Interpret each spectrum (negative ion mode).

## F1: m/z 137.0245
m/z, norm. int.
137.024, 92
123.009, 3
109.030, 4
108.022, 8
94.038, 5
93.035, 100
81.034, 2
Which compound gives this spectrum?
Formula C7H6O3 ([M-H]-), rings plus double bonds: 5. No structure assigned. Energy setting: 27.5.
Peak assignments: 137.024 precursor | 109.030 C6H5O2- loss of CO | 93.035 C6H5O- loss of CO2

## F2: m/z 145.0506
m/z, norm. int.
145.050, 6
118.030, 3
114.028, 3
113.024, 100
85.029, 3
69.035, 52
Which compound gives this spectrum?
The ion is C6H9O4-. Likely class: Fatty Acyls. Confidence 1.00. Energy setting: 27.5.
Peak assignments: 145.050 precursor | 113.024 C5H5O3- loss of CH4O | 69.035 C4H5O- loss of C2H4O3

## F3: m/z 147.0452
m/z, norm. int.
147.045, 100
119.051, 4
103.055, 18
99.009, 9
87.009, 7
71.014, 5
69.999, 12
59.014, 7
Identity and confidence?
The ion is C9H7O2-. Confidence 1.00. Energy setting: 27.5.
Peak assignments: 147.045 precursor | 119.051 C8H7O- loss of CO | 103.055 C8H7- loss of CO2 | 71.014 C3H3O2- loss of C6H4 | 59.014 C2H3O2- loss of C7H4

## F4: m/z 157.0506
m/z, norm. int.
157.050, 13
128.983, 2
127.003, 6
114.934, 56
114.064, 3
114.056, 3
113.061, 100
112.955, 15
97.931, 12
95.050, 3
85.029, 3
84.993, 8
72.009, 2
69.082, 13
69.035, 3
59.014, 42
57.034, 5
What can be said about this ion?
C7H9O4-; most likely C7H10O4 as [M-H]-. No structure assigned. Confidence 0.96. Energy setting: 27.5.
Peak assignments: 157.050 precursor | 127.003 C5H3O4- loss of C2H6 | 113.061 C6H9O2- loss of CO2 | 84.993 C3HO3- loss of C4H8O | 59.014 C2H3O2- loss of C5H6O2 | 57.034 C3H5O-

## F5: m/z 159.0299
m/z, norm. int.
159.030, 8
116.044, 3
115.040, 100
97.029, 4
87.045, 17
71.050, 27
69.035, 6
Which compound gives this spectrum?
The ion is C6H7O5-. Confidence 1.00. Energy setting: 27.5.
Peak assignments: 159.030 precursor | 115.040 C5H7O3- loss of CO2 | 97.029 C5H5O2- loss of CH2O3 | 87.045 C4H7O2- loss of C2O3 | 71.050 C4H7O- loss of C2O4 | 69.035 C4H5O- loss of C2H2O4

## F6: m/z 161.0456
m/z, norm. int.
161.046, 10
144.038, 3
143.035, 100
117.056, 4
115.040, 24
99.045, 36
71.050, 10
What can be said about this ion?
The ion is C6H9O5-. Likely class: Fatty Acyls. Confidence 1.00. Energy setting: 27.5.
Peak assignments: 161.046 precursor | 143.035 C6H7O4- loss of H2O | 115.040 C5H7O3- loss of CH2O2 | 99.045 C5H7O2- loss of CH2O3 | 71.050 C4H7O- loss of C2H2O4

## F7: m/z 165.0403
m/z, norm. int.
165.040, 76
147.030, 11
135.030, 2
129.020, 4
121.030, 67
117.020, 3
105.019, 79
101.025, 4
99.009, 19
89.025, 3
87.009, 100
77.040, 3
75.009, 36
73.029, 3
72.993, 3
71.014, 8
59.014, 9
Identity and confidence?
The ion is C5H9O6-. Confidence 1.00. Energy setting: 27.5.
Peak assignments: 165.040 precursor | 147.030 C5H7O5- loss of H2O | 105.019 C3H5O4- loss of C2H4O2 | 99.009 C4H3O3- loss of CH6O3 | 87.009 C3H3O3- loss of C2H6O3 | 75.009 C2H3O3- loss of C3H6O3 | 71.014 C3H3O2- loss of C2H6O4 | 59.014 C2H3O2-

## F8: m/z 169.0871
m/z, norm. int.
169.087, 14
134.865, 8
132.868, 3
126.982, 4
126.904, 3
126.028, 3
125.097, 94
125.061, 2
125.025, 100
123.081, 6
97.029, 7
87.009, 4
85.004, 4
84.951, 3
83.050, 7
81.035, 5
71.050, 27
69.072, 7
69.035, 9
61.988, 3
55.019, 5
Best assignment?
The ion is C9H13O3-. Confidence 1.00. Energy setting: 27.5.
Peak assignments: 169.087 precursor | 125.097 C8H13O- loss of CO2 | 125.025 C6H5O3- loss of C3H8 | 123.081 C8H11O- loss of CH2O2 | 97.029 C5H5O2- loss of C4H8O | 83.050 C5H7O- loss of C4H6O2 | 81.035 C5H5O- loss of C4H8O2 | 71.050 C4H7O- loss of C5H6O2 | 69.072 C5H9- | 69.035 C4H5O- | 55.019 C3H3O-

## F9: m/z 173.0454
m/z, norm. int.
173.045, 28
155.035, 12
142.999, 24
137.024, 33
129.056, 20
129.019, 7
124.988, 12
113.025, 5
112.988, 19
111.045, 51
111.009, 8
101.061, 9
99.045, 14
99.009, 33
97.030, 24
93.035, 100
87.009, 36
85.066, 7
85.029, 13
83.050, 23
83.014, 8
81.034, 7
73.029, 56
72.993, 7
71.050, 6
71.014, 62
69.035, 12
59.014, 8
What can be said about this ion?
The ion is C7H9O5-. Confidence 1.00. Energy setting: 27.5.
Peak assignments: 173.045 precursor | 155.035 C7H7O4- loss of H2O | 142.999 C5H3O5- loss of C2H6 | 137.024 C7H5O3- loss of 2 H2O | 129.056 C6H9O3- loss of CO2 | 129.019 C5H5O4- loss of C2H4O | 113.025 C5H5O3- loss of C2H4O2 | 112.988 C4HO4- loss of C3H8O | 111.045 C6H7O2- loss of CH2O3 | 111.009 C5H3O3- loss of C2H6O2 | 101.061 C5H9O2- loss of C2O3 | 99.045 C5H7O2- loss of C2H2O3 | 99.009 C4H3O3- loss of C3H6O2 | 97.030 C5H5O2- loss of C2H4O3 | 93.035 C6H5O- loss of CH4O4 | 87.009 C3H3O3- loss of C4H6O2 | 85.066 C5H9O- loss of C2O4 | 85.029 C4H5O2- loss of C3H4O3 | 83.050 C5H7O- loss of C2H2O4 | 83.014 C4H3O2- loss of C3H6O3 | 81.034 C5H5O- loss of C2H4O4 | 73.029 C3H5O2- | 72.993 C2HO3- | 71.050 C4H7O- | 71.014 C3H3O2- | 69.035 C4H5O- | 59.014 C2H3O2-

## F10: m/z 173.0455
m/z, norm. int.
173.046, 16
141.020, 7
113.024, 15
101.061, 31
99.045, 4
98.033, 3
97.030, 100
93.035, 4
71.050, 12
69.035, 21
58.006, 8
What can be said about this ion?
The ion is C7H9O5-. Confidence 1.00. Energy setting: 27.5.
Peak assignments: 173.046 precursor | 141.020 C6H5O4- loss of CH4O | 113.024 C5H5O3- loss of C2H4O2 | 101.061 C5H9O2- loss of C2O3 | 97.030 C5H5O2- loss of C2H4O3 | 93.035 C6H5O- loss of CH4O4 | 71.050 C4H7O- | 69.035 C4H5O-

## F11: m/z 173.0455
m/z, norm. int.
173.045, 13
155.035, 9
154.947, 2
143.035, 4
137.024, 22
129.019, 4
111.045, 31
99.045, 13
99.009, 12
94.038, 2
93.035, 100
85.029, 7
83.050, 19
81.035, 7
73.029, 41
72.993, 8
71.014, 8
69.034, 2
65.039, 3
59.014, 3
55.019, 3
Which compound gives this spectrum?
The ion is C7H9O5-. Confidence 1.00. Energy setting: 27.5.
Peak assignments: 173.045 precursor | 155.035 C7H7O4- loss of H2O | 137.024 C7H5O3- loss of 2 H2O | 129.019 C5H5O4- loss of C2H4O | 111.045 C6H7O2- loss of CH2O3 | 99.045 C5H7O2- loss of C2H2O3 | 99.009 C4H3O3- loss of C3H6O2 | 93.035 C6H5O- loss of CH4O4 | 85.029 C4H5O2- loss of C3H4O3 | 83.050 C5H7O- loss of C2H2O4 | 81.035 C5H5O- loss of C2H4O4 | 73.029 C3H5O2- | 72.993 C2HO3- | 71.014 C3H3O2-

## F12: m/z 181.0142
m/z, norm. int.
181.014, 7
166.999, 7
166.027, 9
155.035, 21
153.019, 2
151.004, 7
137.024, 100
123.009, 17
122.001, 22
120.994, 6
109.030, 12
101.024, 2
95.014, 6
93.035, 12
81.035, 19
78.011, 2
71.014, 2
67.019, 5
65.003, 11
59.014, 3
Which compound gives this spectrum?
C8H5O5-; most likely C8H6O5 as [M-H]-. No structure assigned. Confidence 0.99. Energy setting: 27.5.
Peak assignments: 181.014 precursor | 137.024 C7H5O3- loss of CO2 | 109.030 C6H5O2- loss of C2O3 | 95.014 C5H3O2- loss of C3H2O3 | 93.035 C6H5O- loss of C2O4 | 81.035 C5H5O- loss of C3O4 | 67.019 C4H3O- | 65.003 C4HO-

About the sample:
Source given for the study: Stemona japonica
MS platform: Q Exactive
Study: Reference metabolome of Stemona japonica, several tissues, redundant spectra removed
